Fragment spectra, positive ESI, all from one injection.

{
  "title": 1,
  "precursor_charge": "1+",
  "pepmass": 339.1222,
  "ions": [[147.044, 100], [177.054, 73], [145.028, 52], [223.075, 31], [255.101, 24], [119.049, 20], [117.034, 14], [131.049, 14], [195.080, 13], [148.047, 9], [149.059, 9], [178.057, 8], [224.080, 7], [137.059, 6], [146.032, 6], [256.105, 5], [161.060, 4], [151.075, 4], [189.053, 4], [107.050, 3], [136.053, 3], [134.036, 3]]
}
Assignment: Demethoxycurcumin, C20H18O5, [M+H]+, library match (level 2). SMILES O=C(C=Cc1ccc(O)cc1)CC(=O)C=Cc1ccc(O)c(OC)c1. RT = 7.8 min.
Annotated peaks: 255.101 C16H15O3+ (C4H4O2 lost); 223.075 C15H11O2+ (C5H8O3 lost); 195.080 C14H11O+ (C6H8O4 lost); 177.054 C10H9O3+ feruloyl acylium; 161.060 C10H9O2+ (piece *CC(=O)C=Cc1ccc(O)cc1); 151.075 C9H11O2+ (C11H8O3 lost); 147.044 C9H7O2+ coumaroyl acylium; 145.028 C9H5O2+ (C11H14O3 lost); 137.059 C8H9O2+; 131.049 C9H7O+; 119.049 C8H7O+ (piece *C=Cc1ccc(O)cc1); 117.034 C8H5O+

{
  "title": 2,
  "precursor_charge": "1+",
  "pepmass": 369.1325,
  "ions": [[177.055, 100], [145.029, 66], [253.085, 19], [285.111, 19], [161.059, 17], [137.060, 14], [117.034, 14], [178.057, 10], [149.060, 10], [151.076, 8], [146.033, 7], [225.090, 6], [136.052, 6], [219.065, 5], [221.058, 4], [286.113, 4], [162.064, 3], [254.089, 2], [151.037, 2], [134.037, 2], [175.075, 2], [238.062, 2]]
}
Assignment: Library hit: curcumin; C21H20O6; [M+H]+; COc1cc(C=CC(=O)CC(=O)C=Cc2ccc(O)c(OC)c2)ccc1O. The isomer COc1cc(C=CC(=O)C=C(O)C=Cc2ccc(O)c(OC)c2)ccc1O fits about as well. RT = 7.9 min.
Annotated peaks: 225.090 C15H13O2+ (C6H8O4 lost); 219.065 C12H11O4+ (C9H10O2 lost); 177.055 C10H9O3+ (C11H12O3 lost); 175.075 C11H11O2+ (C10H10O4 lost); 161.059 C10H9O2+; 151.076 C9H11O2+; 149.060 C9H9O2+; 145.029 C9H5O2+; 137.060 C8H9O2+

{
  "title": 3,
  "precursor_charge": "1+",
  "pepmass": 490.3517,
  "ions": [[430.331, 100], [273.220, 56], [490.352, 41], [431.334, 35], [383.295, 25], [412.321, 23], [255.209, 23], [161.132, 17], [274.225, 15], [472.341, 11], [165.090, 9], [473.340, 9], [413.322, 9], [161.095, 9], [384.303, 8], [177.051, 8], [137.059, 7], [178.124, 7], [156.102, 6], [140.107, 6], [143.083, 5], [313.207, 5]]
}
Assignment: Ion C29H48NO5+, likely [M+H]+ of C29H47NO5; structure open. Likely class: Steroids and steroid derivatives. RT = 6.2 min.
Structure candidates for C29H47NO5 [M+H]+, most likely first: CC(=O)OC1CC(CO)CNC12OC1CC3C4CCC5CC(O)CCC5(C)C4CCC3(C)C1C2C (in silico) 0.15; CC(=O)OC1CCC2(C)C(CCC3C2CCC2(C)C3CC3OC4(NCC(CO)CC4O)C(C)C32)C1 (in silico) 0.03; none of these 0.82
Annotated peaks: 490.352 C29H48NO5+ precursor; 472.341 C29H46NO4+ (H2O lost); 430.331 C27H44NO3+ (C2H4O2 lost); 412.321 C27H42NO2+ (C2H6O3 lost); 383.295 C26H39O2+ (C3H9NO3 lost); 273.220 C19H29O+; 165.090 C10H13O2+; 161.132 C12H17+; 161.095 C11H13O+; 156.102 C8H14NO2+; 140.107 C8H14NO+; 137.059 C8H9O2+

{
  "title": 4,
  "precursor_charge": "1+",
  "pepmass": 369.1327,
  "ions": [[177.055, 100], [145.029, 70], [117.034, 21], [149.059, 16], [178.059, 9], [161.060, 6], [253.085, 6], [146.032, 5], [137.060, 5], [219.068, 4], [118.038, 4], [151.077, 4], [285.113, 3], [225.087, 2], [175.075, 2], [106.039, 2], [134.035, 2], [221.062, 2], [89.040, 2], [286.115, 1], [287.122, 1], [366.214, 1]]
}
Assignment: Neutral formula C21H20O6 ([M+H]+); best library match curcumin, SMILES COc1cc(C=CC(=O)CC(=O)C=Cc2ccc(O)c(OC)c2)ccc1O. RT = 6.2 min.
Annotated peaks: 285.113 C17H17O4+ (C4H4O2 lost); 253.085 C16H13O3+ (C5H8O3 lost); 177.055 C10H9O3+ feruloyl acylium; 175.075 C11H11O2+ (C10H10O4 lost); 161.060 C10H9O2+; 149.059 C9H9O2+ (piece *C=Cc1ccc(O)c(OC)c1); 145.029 C9H5O2+; 137.060 C8H9O2+; 117.034 C8H5O+

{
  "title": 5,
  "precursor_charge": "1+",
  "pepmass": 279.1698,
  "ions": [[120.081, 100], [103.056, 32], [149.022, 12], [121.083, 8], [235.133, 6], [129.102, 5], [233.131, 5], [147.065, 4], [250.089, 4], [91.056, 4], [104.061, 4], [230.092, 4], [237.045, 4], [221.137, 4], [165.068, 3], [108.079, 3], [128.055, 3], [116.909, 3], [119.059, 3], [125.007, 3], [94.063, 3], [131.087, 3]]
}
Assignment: Ion C15H23N2O3+, likely [M+H]+ of C15H22N2O3; structure open. RT = 3.0 min.
Annotated peaks: 235.133 C14H19O3+ (CH4N2 lost); 149.022 C8H5O3+ (C7H18N2 lost); 129.102 C6H13N2O+ (C9H10O2 lost); 120.081 C8H10N+ (C7H13NO3 lost)

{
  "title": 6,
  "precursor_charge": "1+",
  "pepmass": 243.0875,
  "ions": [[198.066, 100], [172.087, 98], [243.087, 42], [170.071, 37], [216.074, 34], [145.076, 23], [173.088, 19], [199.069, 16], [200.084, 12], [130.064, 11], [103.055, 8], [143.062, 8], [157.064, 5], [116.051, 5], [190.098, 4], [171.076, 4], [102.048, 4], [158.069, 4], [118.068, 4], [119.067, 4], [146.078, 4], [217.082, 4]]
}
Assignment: Putatively lumichrome (C12H10N4O2, [M+H]+): Cc1cc2nc3[nH]c(=O)[nH]c(=O)c3nc2cc1C. RT = 4.3 min.
Annotated peaks: 243.087 C12H11N4O2+ precursor; 198.066 C11H8N3O+ (CH3NO lost); 172.087 C10H10N3+ (C2HNO2 lost); 170.071 C10H8N3+ (C2H3NO2 lost); 145.076 C9H9N2+ (C3H2N2O2 lost); 130.064 C9H8N+ (C3H3N3O2 lost); 103.055 C8H7+ (C4H4N4O2 lost)

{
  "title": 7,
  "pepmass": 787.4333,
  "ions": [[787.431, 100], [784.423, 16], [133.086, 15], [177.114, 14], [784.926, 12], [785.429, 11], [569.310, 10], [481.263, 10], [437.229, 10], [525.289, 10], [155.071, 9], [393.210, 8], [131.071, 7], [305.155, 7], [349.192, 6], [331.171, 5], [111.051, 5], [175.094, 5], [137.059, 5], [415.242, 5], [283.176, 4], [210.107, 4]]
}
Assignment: Not annotated. RT = 5.2 min

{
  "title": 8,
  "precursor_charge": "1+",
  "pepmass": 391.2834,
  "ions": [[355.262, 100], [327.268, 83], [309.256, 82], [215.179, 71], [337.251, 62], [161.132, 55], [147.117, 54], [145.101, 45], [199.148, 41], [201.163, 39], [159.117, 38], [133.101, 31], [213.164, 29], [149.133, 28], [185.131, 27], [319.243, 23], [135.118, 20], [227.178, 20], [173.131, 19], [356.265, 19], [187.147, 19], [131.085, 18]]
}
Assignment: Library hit: 12-Ketolithocholic acid; C24H38O4; [M+H]+; CC(CCC(=O)O)C1CCC2C3CCC4CC(O)CCC4(C)C3CC(=O)C12C. RT = 7.5 min.
Annotated peaks: 355.262 C24H35O2+ (2 H2O lost); 327.268 C23H35O+ (CH2O2 + H2O lost); 319.243 C24H31+ (H8O4 lost); 215.179 C16H23+ (C8H16O4 lost); 213.164 C16H21+ (C8H18O4 lost); 201.163 C15H21+ (C9H18O4 lost); 199.148 C15H19+ (C9H20O4 lost); 187.147 C14H19+; 161.132 C12H17+; 159.117 C12H15+; 149.133 C11H17+; 147.117 C11H15+; 145.101 C11H13+; 135.118 C10H15+; 133.101 C10H13+; 131.085 C10H11+

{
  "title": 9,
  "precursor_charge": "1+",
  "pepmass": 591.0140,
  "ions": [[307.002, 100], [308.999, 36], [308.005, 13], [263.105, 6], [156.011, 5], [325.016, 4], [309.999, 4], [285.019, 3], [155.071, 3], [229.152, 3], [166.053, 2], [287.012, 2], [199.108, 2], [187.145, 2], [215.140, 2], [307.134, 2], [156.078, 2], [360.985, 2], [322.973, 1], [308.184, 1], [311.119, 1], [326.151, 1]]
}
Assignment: Ion formula C20H18Cl2N8NaO4S2+; adduct and structure open. RT = 3.7 min

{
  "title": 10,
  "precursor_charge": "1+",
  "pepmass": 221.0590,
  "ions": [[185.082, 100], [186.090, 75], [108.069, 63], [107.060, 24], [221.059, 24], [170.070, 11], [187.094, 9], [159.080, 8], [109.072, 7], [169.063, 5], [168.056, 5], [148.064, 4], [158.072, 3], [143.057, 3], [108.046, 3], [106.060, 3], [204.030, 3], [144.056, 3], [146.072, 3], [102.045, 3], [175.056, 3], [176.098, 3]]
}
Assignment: Ion C10H10ClN4+, likely [M+H]+ of C10H9ClN4; structure open. RT = 0.8 min.
Structure candidates for C10H9ClN4 [M+H]+, most likely first: 4-N-(6-chloropyridazin-3-yl)benzene-1,4-diamine, Nc1ccc(Nc2ccc(Cl)nn2)cc1 0.28; 4-N-(5-chloropyrimidin-2-yl)benzene-1,4-diamine, Nc1ccc(Nc2ncc(Cl)cn2)cc1 0.04; Nc1ccc(Nc2nccc(Cl)n2)cc1 (in silico) 0.03; none of these 0.65
Annotated peaks: 221.059 C10H10ClN4+ precursor; 186.090 C10H10N4+•; 185.082 C10H9N4+ (HCl lost); 170.070 C10H8N3+ (H2ClN lost); 108.069 C6H8N2+•; 107.060 C6H7N2+ (C4H3ClN2 lost)

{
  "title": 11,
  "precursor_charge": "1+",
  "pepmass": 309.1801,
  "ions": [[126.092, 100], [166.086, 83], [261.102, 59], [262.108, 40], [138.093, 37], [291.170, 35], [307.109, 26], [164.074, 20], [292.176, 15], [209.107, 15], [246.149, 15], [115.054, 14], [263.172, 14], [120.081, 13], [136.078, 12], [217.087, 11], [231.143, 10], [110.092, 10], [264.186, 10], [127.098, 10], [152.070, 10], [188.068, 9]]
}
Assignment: Ion formula C16H25N2O4+; adduct and structure open. RT = 4.2 min.
Annotated peaks: 291.170 C16H23N2O3+ (H2O lost); 246.149 C15H20NO2+ (CH5NO2 lost); 209.107 C14H13N2+ (C2H12O4 lost); 166.086 C9H12NO2+ (C7H13NO2 lost); 152.070 C8H10NO2+ (C8H15NO2 lost); 126.092 C7H12NO+ (C9H13NO3 lost); 120.081 C8H10N+ (C8H15NO4 lost); 115.054 C9H7+ (C7H18N2O4 lost)

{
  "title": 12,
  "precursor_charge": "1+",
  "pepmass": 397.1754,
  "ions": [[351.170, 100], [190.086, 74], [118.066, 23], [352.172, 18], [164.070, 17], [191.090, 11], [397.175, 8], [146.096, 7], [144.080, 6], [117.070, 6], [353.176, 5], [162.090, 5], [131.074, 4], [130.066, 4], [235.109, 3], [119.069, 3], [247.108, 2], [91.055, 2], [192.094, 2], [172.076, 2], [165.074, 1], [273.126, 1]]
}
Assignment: [M+H]+ of Benazeprilat (C22H24N2O5); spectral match. C1(=O)C(NC(CCc2ccccc2)C(=O)O)CCc2ccccc2N1CC(=O)O. RT = 4.4 min.
Annotated peaks: 397.175 C22H25N2O5+ precursor; 351.170 C21H23N2O3+ (CH2O2 lost); 247.108 C13H15N2O3+ (C9H10O2 lost); 190.086 C11H12NO2+; 172.076 C11H10NO+; 164.070 C9H10NO2+; 146.096 C10H12N+; 144.080 C10H10N+; 118.066 C8H8N+; 117.070 C9H9+; 91.055 C7H7+ benzyl/tropylium

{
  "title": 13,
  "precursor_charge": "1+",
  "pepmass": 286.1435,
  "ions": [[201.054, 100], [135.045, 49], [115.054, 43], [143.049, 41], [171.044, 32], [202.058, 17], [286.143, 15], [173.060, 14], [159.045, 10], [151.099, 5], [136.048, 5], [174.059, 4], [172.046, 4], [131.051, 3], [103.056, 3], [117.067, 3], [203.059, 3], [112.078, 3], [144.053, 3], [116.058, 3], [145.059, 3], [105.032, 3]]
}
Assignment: Ion formula C17H20NO3+; adduct and structure open. RT = 7.6 min.
Annotated peaks: 286.143 C17H20NO3+ precursor; 201.054 C12H9O3+ (C5H11N lost); 173.060 C11H9O2+ (C6H11NO lost); 171.044 C11H7O2+ (C6H13NO lost); 159.045 C10H7O2+ (C7H13NO lost); 143.049 C10H7O+ (C7H13NO2 lost); 135.045 C8H7O2+ (C9H13NO lost); 115.054 C9H7+ (C8H13NO3 lost)

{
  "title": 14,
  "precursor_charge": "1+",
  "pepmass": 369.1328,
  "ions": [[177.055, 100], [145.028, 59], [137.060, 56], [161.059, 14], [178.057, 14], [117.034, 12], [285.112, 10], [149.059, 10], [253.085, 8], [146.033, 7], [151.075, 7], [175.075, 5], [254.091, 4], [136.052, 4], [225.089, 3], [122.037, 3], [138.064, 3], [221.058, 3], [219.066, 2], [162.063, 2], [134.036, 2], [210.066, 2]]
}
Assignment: curcumin, C21H20O6, [M+H]+, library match (level 2). SMILES Oc1ccc(C=CC(=O)CC(=O)C=Cc2ccc(O)c(OC)c2)cc1OC Ambiguous: COc1cc(C=CC(=O)C=C(O)C=Cc2ccc(O)c(OC)c2)ccc1O fits too. RT = 7.8 min.
Annotated peaks: 285.112 C17H17O4+ (C4H4O2 lost); 253.085 C16H13O3+ (C5H8O3 lost); 219.066 C12H11O4+ (C9H10O2 lost); 177.055 C10H9O3+ (C11H12O3 lost); 175.075 C11H11O2+ (C10H10O4 lost); 161.059 C10H9O2+; 151.075 C9H11O2+; 149.059 C9H9O2+; 145.028 C9H5O2+; 137.060 C8H9O2+; 117.034 C8H5O+

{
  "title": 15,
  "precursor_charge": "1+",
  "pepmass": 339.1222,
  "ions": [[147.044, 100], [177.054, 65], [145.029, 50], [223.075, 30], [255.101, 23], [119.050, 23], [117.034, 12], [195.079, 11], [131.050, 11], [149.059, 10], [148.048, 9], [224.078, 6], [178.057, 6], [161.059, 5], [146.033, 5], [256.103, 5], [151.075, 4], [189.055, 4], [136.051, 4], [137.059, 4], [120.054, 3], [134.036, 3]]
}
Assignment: Neutral formula C20H18O5 ([M+H]+); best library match Demethoxycurcumin, SMILES COc1cc(C=CC(=O)CC(=O)C=Cc2ccc(O)cc2)ccc1O. RT = 7.8 min.
Annotated peaks: 255.101 C16H15O3+ (C4H4O2 lost); 223.075 C15H11O2+ (C5H8O3 lost); 189.055 C11H9O3+ (C9H10O2 lost); 177.054 C10H9O3+ feruloyl acylium; 161.059 C10H9O2+ (piece *CC(=O)C=Cc1ccc(O)cc1); 151.075 C9H11O2+ (C11H8O3 lost); 149.059 C9H9O2+ (C11H10O3 lost); 147.044 C9H7O2+ coumaroyl acylium; 145.029 C9H5O2+ (C11H14O3 lost); 137.059 C8H9O2+; 131.050 C9H7O+; 119.050 C8H7O+ (piece *C=Cc1ccc(O)cc1); 117.034 C8H5O+

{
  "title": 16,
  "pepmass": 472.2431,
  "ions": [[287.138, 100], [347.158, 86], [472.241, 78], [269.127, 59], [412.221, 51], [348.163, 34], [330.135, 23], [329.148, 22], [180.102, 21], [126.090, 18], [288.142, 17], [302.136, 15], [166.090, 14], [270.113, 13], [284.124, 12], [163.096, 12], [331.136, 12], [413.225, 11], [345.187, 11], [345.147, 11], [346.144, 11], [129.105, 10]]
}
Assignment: Not annotated. RT = 5.8 min

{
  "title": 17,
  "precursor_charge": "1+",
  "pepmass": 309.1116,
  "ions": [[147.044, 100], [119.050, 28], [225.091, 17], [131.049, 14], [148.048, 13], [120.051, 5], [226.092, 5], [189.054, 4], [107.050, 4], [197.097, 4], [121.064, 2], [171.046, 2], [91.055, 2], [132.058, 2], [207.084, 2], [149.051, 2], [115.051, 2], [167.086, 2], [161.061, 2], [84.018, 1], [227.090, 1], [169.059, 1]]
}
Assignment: [M+H]+, C19H16O4, c1cc(C=CC(=O)CC(=O)C=Cc2ccc(O)cc2)ccc1O, Bisdemethoxycurcumin [level 2] Could also be 5-hydroxy-1,7-bis(4-hydroxyphenyl)hepta-1,4,6-trien-3-one (O=C(C=Cc1ccc(O)cc1)C=C(O)C=Cc1ccc(O)cc1). RT = 7.7 min.
Annotated peaks: 225.091 C15H13O2+ (C4H4O2 lost); 197.097 C14H13O+ (C5H4O3 lost); 189.054 C11H9O3+ (C8H8O lost); 147.044 C9H7O2+ (C10H10O2 lost); 131.049 C9H7O+ (C10H10O3 lost); 121.064 C8H9O+ (C11H8O3 lost); 119.050 C8H7O+ (C11H10O3 lost); 91.055 C7H7+

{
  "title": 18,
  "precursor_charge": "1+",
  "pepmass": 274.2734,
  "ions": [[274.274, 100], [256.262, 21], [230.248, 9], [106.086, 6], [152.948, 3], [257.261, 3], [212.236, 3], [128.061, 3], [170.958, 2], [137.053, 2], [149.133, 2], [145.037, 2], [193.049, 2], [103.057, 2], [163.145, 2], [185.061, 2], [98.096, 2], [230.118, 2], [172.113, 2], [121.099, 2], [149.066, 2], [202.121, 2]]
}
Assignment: Ion formula C16H36NO2+; adduct and structure open. RT = 7.0 min.
Structure candidates, most likely first: Palmitic acid, CCCCCCCCCCCCCCCC(=O)O as [M+NH4]+ 0.06; 12-(4-hydroxybutylamino)dodecan-1-ol, OCCCCCCCCCCCCNCCCCO as [M+H]+ 0.03; Lauryldiethanolamine, CCCCCCCCCCCCN(CCO)CCO as [M+H]+ 0.03; none of these 0.88
Annotated peaks: 274.274 C16H36NO2+ precursor; 256.262 C16H34NO+ (H2O lost); 230.248 C14H32NO+ (C2H4O lost); 149.133 C11H17+ (C5H19NO2 lost); 106.086 C4H12NO2+ (C12H24 lost); 98.096 C6H12N+ (C10H24O2 lost)

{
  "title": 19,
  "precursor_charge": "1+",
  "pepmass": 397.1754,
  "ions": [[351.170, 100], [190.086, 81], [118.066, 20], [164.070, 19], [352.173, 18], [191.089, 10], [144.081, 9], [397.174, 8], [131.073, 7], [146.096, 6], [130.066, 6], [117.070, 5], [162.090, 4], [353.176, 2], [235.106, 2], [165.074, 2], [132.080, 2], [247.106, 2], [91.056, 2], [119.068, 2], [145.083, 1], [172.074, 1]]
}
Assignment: Putatively Benazeprilat (C22H24N2O5, [M+H]+): O=C(O)CN1C(=O)C(NC(CCc2ccccc2)C(=O)O)CCc2ccccc21. RT = 4.4 min.
Annotated peaks: 397.174 C22H25N2O5+ precursor; 351.170 C21H23N2O3+ (CH2O2 lost); 190.086 C11H12NO2+; 164.070 C9H10NO2+; 146.096 C10H12N+; 144.081 C10H10N+; 130.066 C9H8N+; 118.066 C8H8N+; 117.070 C9H9+

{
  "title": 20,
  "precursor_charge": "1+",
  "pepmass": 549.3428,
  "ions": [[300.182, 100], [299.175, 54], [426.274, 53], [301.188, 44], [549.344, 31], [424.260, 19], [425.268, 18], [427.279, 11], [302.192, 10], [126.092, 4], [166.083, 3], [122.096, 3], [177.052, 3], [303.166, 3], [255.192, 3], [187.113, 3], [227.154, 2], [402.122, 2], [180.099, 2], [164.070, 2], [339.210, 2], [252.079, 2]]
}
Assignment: Ion C32H45N4O4+, likely [M+H]+ of C32H44N4O4; structure open. RT = 6.2 min.
Annotated peaks: 549.344 C32H45N4O4+ precursor; 426.274 C25H36N3O3+ (C7H9NO lost); 425.268 C27H37O4+ (C5H8N4 lost); 424.260 C25H34N3O3+ (C7H11NO lost); 300.182 C18H24N2O2+•; 299.175 C18H23N2O2+

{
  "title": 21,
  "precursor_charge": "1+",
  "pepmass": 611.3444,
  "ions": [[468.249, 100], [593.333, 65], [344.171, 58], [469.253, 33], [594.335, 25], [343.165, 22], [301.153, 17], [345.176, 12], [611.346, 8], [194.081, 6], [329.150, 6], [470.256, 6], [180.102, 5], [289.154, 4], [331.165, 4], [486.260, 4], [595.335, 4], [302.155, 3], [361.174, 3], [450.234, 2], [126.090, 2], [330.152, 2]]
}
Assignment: Ion C33H47N4O7+, likely [M+H]+ of C33H46N4O7; structure open. Likely class: Tetrapyrroles and derivatives. RT = 5.1 min.
Structure candidates for C33H46N4O7 [M+H]+, most likely first: CCC1C(C=C2NC(Cc3[nH]c(CC4NC(=O)C(C(C)O)=C4C)c(C)c3CCC(=O)O)=C(CCC(=O)O)C2C)NC(=O)C1C 0.06; CC=C1C(O)NC(Cc2[nH]c(C=c3[nH]c(=C(O)C4NC(=O)C(C)C4CC)c(C)c3CCC(=O)O)c(CCC(=O)O)c2C)C1C 0.06; none of these 0.88
Annotated peaks: 611.346 C33H47N4O7+ precursor; 593.333 C33H45N4O6+ (H2O lost); 486.260 C26H36N3O6+ (C7H11NO lost); 468.249 C26H34N3O5+ (C7H13NO2 lost); 343.165 C19H23N2O4+; 331.165 C18H23N2O4+; 329.150 C18H21N2O4+; 289.154 C16H21N2O3+; 194.081 C10H12NO3+; 180.102 C10H14NO2+

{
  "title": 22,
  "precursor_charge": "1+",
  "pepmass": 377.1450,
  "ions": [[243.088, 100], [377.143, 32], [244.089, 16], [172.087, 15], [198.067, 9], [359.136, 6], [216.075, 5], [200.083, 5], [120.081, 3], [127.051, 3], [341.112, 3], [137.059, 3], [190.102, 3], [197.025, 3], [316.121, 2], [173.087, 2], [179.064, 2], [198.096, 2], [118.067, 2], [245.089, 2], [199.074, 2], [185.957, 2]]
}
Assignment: Best structure, with high confidence: Riboflavin, Cc1cc2nc3c(=O)[nH]c(=O)nc-3n(CC(O)C(O)C(O)CO)c2cc1C (C17H20N4O6, [M+H]+). Likely class: Pteridines and derivatives. RT = 3.2 min.
Structure candidates for C17H20N4O6 [M+H]+, most likely first: Riboflavin, Cc1cc2nc3c(=O)[nH]c(=O)nc-3n(CC(O)C(O)C(O)CO)c2cc1C 0.91; none of these 0.09
Annotated peaks: 377.143 C17H21N4O6+ precursor; 243.088 C12H11N4O2+ (piece *n1c2nc(=O)[nH]c(=O)c-2nc2cc(C)c(C)cc21); 200.083 C11H10N3O+ (C6H11NO5 lost); 198.067 C11H8N3O+ (C6H13NO5 lost); 172.087 C10H10N3+

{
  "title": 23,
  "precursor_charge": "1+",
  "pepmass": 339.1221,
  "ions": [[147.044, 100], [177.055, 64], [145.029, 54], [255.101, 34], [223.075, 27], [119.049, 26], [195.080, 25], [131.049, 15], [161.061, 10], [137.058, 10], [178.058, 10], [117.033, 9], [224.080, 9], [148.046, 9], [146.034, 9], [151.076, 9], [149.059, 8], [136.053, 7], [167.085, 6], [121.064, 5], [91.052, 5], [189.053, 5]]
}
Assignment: Neutral formula C20H18O5 ([M+H]+); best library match Demethoxycurcumin, SMILES COc1cc(C=CC(=O)CC(=O)C=Cc2ccc(O)cc2)ccc1O. RT = 7.8 min.
Annotated peaks: 255.101 C16H15O3+ (C4H4O2 lost); 223.075 C15H11O2+ (C5H8O3 lost); 195.080 C14H11O+ (C6H8O4 lost); 177.055 C10H9O3+ feruloyl acylium; 151.076 C9H11O2+ (C11H8O3 lost); 149.059 C9H9O2+ (C11H10O3 lost); 147.044 C9H7O2+ coumaroyl acylium; 145.029 C9H5O2+ (C11H14O3 lost); 131.049 C9H7O+; 121.064 C8H9O+ (piece *C=Cc1ccc(O)cc1); 119.049 C8H7O+ (piece *C=Cc1ccc(O)cc1); 117.033 C8H5O+

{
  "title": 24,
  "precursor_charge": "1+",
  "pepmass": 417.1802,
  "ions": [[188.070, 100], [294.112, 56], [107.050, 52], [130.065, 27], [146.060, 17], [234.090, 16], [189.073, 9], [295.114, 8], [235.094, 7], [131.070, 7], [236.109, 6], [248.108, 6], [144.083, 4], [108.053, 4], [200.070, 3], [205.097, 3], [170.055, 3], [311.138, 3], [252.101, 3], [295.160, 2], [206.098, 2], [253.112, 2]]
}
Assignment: Ion C25H25N2O4+, likely [M+H]+ of C25H24N2O4; structure open. RT = 5.0 min.
Annotated peaks: 294.112 C18H16NO3+ (C7H9NO lost); 188.070 C11H10NO2+; 146.060 C9H8NO+; 130.065 C9H8N+; 107.050 C7H7O+

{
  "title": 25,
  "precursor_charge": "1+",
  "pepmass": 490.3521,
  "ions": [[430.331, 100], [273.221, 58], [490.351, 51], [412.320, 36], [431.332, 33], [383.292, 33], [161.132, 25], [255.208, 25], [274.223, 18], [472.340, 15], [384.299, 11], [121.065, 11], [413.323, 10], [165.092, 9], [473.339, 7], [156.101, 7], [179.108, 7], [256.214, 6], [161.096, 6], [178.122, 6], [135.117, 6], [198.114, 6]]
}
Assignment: Ion C29H48NO5+, likely [M+H]+ of C29H47NO5; structure open. RT = 6.2 min.
Structure candidates for C29H47NO5 [M+H]+, most likely first: CC(=O)OC1CC(CO)CNC12OC1CC3C4CCC5CC(O)CCC5(C)C4CCC3(C)C1C2C (in silico) 0.15; CC(=O)OC1CCC2(C)C(CCC3C2CCC2(C)C3CC3OC4(NCC(CO)CC4O)C(C)C32)C1 (in silico) 0.03; none of these 0.82
Annotated peaks: 490.351 C29H48NO5+ precursor; 430.331 C27H44NO3+ (C2H4O2 lost); 412.320 C27H42NO2+ (C2H6O3 lost); 273.221 C19H29O+; 178.122 C11H16NO+; 165.092 C10H13O2+; 161.132 C12H17+; 161.096 C11H13O+; 156.101 C8H14NO2+; 135.117 C10H15+; 121.065 C8H9O+

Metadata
Organism or sample type: Homo sapiens
Mass spectrometer: maXis
Study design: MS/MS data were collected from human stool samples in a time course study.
Material: stool
Method: maXis instrument, MS/MS
Data set: Human Stool Study from Human Stool
